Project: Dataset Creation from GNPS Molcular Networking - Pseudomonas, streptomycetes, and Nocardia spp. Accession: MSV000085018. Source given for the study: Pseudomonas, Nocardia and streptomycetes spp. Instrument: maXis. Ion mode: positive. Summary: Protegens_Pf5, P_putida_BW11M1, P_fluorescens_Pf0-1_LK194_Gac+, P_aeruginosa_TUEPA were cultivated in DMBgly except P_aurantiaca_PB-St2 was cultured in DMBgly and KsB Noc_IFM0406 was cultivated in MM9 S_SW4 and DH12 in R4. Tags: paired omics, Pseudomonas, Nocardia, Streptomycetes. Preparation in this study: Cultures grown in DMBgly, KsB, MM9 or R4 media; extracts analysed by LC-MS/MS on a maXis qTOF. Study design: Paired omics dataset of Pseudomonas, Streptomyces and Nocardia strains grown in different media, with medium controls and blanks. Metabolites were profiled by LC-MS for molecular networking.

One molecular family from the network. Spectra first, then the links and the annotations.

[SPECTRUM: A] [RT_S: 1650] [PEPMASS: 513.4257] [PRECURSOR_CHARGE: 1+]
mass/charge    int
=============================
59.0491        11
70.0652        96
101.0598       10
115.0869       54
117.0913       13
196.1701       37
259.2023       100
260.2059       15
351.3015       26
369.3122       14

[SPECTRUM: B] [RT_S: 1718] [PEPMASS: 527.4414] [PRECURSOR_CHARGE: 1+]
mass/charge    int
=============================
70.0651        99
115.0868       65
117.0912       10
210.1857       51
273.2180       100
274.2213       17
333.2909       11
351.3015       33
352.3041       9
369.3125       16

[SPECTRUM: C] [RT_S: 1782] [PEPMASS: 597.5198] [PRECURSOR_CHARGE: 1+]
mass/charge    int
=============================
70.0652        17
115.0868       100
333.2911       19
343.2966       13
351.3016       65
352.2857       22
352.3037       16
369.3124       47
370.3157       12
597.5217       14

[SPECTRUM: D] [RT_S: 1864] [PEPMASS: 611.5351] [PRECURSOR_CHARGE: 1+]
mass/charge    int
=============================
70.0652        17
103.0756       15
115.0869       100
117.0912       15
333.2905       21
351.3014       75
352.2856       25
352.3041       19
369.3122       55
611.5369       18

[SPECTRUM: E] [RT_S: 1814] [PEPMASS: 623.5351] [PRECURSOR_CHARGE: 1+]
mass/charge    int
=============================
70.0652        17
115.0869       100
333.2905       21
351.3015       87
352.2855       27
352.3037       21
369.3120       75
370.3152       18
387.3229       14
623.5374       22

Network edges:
E vs D: delta m/z 12.0000, +C
D vs C: delta m/z 14.0153, +CH2
D vs A: delta m/z 98.1094, +C7H14
D vs B: delta m/z 84.0937, +C6H12

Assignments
D: Ion C36H71N2O5+, likely [M+H]+ of C36H70N2O5; structure open. Likely class: Carboxylic acids and derivatives.
E: Ion C37H71N2O5+, likely [M+H]+ of C37H70N2O5; structure open.
C: Ion C35H69N2O5+, likely [M+H]+ of C35H68N2O5; structure open. Likely class: Carboxylic acids and derivatives.
A: Ion C29H57N2O5+, likely [M+H]+ of C29H56N2O5; structure open. Likely class: Carboxylic acids and derivatives.
B: Ion C30H59N2O5+, likely [M+H]+ of C30H58N2O5; structure open. Likely class: Carboxylic acids and derivatives.
